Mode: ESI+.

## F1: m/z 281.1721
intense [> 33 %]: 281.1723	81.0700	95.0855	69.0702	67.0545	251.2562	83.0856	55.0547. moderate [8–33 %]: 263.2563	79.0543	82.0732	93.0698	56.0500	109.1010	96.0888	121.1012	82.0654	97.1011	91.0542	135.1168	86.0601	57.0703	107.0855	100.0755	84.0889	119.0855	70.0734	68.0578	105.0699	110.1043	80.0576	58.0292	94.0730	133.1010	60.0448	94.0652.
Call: Ion formula C14H26NaO4+; adduct and structure open. Another ion of the same compound would help confirm this. tR 342 s.

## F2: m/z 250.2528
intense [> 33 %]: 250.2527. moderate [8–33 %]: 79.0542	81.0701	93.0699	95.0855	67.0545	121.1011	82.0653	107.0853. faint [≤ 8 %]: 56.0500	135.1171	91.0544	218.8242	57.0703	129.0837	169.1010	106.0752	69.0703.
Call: Main product ions: 93.0699 C7H9+, 81.0701 C6H9+, 79.0542 C6H7+. Ion formula C17H32N+; adduct and structure open. tR 344 s.

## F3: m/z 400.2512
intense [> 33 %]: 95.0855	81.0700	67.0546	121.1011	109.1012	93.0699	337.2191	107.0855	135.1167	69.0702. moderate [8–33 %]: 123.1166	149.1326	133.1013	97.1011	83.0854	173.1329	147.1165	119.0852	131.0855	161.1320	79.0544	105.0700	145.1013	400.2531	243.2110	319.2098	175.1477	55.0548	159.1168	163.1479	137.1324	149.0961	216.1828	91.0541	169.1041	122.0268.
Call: Assigned ions: 121.1011 C9H13+, 109.1012 C8H13+, 95.0855 C7H11+, 93.0699 C7H9+, 81.0700 C6H9+, 67.0546 C5H7+. Best ion formula, uncertain: C21H38NO4S+. tR 345 s.

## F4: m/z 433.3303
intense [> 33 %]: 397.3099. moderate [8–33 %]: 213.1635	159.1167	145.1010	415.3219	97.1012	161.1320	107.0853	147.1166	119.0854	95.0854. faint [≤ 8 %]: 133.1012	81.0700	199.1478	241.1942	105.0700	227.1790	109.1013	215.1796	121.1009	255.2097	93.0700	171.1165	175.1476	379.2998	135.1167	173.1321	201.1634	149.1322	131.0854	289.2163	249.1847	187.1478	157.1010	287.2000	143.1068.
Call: Fragment formulas: 397.3099 C27H41O2+, 213.1635 C16H21+, 159.1167 C12H15+, 145.1010 C11H13+. Putatively trihydroxycholestanoic acid (C27H46O5, [M+H-H2O]+): CC(CCCC(C)C1CCC2C3C(O)CC4CC(O)CCC4(C)C3CC(O)C12C)C(=O)O. Compound class: Lipids and lipid-like molecules > Steroids and steroid derivatives. tR 350 s.

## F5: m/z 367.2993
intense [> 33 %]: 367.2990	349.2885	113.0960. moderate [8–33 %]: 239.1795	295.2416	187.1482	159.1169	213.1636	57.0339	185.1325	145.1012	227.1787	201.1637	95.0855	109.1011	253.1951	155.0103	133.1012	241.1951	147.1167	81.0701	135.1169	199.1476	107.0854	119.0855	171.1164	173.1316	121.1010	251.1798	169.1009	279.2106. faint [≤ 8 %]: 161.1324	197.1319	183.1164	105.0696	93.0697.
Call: Ion formula C26H39O+; adduct and structure open. Class: Steroids and steroid derivatives. tR 353 s.

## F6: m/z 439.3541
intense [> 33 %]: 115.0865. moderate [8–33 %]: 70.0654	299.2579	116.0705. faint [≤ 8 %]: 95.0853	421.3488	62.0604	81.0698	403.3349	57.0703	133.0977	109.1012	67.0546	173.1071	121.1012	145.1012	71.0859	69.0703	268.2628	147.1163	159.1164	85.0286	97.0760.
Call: Assigned ions: 115.0865 C5H11N2O+, 70.0654 C4H8N+. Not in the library, but it fragments like FA 16:1 amide of ornithine offset by +70.0419 = +C4H6O. Likely C25H46N2O4, observed as [M+H]+. The formula is firmer than the structure. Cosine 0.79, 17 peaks. tR 353 s.

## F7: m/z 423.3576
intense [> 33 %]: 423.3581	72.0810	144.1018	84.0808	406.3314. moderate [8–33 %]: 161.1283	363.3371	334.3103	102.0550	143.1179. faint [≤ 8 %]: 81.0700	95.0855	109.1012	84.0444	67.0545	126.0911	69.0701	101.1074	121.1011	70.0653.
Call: Fragment formulas: 406.3314 C25H44NO3+, 363.3371 C23H43N2O+, 161.1283 C7H17N2O2+, 144.1018 C7H14NO2+, 84.0808 C5H10N+, 72.0810 C4H10N+. Ion formula C25H47N2O3+; adduct and structure open. tR 354 s.

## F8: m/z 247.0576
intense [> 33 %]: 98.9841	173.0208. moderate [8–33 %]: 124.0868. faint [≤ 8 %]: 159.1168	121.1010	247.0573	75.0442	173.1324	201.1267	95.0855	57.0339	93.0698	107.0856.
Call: Ion formula C6H16O8P+; adduct and structure open. Another ion of the same compound would help confirm this. tR 355 s.

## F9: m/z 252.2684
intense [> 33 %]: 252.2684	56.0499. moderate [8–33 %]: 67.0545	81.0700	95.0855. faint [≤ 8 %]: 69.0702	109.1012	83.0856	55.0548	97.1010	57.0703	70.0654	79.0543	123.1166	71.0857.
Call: Peaks explained: 81.0700 C6H9+, 67.0545 C5H7+, 56.0499 C3H6N+. Ion formula C17H34N+; adduct and structure open. tR 357 s.

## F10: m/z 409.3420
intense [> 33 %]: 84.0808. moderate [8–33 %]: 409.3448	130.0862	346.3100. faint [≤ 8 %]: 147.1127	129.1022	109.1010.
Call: Fragment formulas: 346.3100 C23H40NO+, 130.0862 C6H12NO2+, 84.0808 C5H10N+. C24H45N2O3+; most likely C24H44N2O3 as [M+H]+. No structure assigned. Class: Carboxylic acids and derivatives. tR 358 s.

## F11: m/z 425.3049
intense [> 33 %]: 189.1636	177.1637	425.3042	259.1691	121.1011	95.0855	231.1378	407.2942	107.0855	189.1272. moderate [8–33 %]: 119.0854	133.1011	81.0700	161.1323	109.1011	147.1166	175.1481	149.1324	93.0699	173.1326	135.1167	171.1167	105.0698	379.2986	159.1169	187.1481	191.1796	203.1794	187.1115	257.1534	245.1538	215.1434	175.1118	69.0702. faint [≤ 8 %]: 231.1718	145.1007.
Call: Assigned ions: 189.1636 C14H21+, 177.1637 C13H21+. Level 3: related to the [M+H]+ ion of Betulonic acid, C=C(C)C1CCC2(C(=O)O)CCC3(C)C(CCC4C5(C)CCC(=O)C(C)(C)C5CCC43C)C12, with -C2H6 (-30.0470 Da). Formula C28H40O3, [M+H]+. The link is tentative. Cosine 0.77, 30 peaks. tR 361 s.

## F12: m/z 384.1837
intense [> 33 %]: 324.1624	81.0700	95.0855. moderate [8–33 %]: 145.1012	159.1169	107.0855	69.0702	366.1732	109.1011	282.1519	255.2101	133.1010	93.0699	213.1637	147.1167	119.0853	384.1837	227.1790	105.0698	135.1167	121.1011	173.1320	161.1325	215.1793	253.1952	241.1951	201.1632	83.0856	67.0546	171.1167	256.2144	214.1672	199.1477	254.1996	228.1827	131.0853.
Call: Fragments: 324.1624 C17H26NO3S+, 81.0700 C6H9+. C19H30NO5S+ fits the precursor and fragments; [M+H]+ of C19H29NO5S. Structure not assigned. tR 361 s.

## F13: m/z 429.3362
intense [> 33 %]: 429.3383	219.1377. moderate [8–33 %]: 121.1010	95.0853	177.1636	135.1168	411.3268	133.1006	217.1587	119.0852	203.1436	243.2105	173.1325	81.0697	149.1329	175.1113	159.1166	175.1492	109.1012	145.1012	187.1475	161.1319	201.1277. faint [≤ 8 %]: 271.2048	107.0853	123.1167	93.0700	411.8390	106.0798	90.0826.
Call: Peaks explained: 219.1377 C14H19O2+, 121.1010 C9H13+. C28H45O3+; most likely C28H44O3 as [M+H]+. No structure assigned. tR 362 s.
Structure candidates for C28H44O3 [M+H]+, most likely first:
  28% CC(C)C1=C2C3CCC4C(C)(CCC5C(C)C(O)CCC54C)C3CCC2(CO)CC1=O
  72% other

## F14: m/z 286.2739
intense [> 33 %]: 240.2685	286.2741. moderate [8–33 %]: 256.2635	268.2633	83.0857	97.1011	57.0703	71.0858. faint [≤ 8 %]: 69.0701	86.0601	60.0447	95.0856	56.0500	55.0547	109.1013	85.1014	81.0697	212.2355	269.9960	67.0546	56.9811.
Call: Main product ions: 268.2633 C17H34NO+, 240.2685 C16H34N+, 57.0703 C4H9+. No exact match. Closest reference: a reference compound, CCCCCCCCCCCCCNC(CO)C(=O)O ([M+H]+ 288.2533), shifted by -1.9793 (+CH2 -O). Ion C17H36NO2+, neutral C17H35NO2. The link is tentative. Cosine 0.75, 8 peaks. tR 362 s.

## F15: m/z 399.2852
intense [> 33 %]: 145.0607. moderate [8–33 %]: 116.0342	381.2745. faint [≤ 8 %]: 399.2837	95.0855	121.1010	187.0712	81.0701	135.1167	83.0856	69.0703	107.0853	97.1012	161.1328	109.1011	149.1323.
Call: Main product ions: 381.2745 C21H37N2O4+, 145.0607 C5H9N2O3+, 116.0342 C4H6NO3+. Ion formula C21H39N2O5+; adduct and structure open. Class: Carboxylic acids and derivatives. tR 365 s.

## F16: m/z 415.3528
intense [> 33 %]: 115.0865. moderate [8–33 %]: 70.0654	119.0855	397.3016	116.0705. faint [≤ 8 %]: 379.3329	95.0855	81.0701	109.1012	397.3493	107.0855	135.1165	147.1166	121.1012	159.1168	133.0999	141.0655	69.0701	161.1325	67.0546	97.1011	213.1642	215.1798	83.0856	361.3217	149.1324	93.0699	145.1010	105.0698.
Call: Assigned ions: 119.0855 C9H11+, 116.0705 C5H10NO2+, 115.0865 C5H11N2O+, 70.0654 C4H8N+. C23H47N2O4+; most likely C23H46N2O4 as [M+H]+. No structure assigned. Class: Carboxylic acids and derivatives. tR 367 s.
Structure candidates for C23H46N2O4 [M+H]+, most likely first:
  19% 3-hydroxyoctadecanoyl ornithine, CCCCCCCCCCCCCCCC(O)CC(=O)NC(CCCN)C(=O)O
  81% other

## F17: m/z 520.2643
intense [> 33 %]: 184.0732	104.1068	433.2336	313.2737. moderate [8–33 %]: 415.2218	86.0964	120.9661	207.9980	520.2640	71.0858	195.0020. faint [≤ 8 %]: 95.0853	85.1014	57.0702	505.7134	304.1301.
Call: Fragment formulas: 313.2737 C19H37O3+, 104.1068 C5H14NO+. Ion formula C22H44NNaO9P+; adduct and structure open. Class: Glycerophospholipids. tR 368 s.

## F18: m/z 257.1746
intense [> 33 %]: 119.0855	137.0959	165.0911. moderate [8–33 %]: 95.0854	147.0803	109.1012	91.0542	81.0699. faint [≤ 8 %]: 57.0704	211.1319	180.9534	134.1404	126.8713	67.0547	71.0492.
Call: Fragment formulas: 137.0959 C9H13O+, 119.0855 C9H11+, 95.0854 C7H11+. C14H25O4+; most likely C14H24O4 as [M+H]+. No structure assigned. tR 368 s.

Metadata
Source given for the study: environmental samples
Mass spectrometer: Q Exactive
Preparation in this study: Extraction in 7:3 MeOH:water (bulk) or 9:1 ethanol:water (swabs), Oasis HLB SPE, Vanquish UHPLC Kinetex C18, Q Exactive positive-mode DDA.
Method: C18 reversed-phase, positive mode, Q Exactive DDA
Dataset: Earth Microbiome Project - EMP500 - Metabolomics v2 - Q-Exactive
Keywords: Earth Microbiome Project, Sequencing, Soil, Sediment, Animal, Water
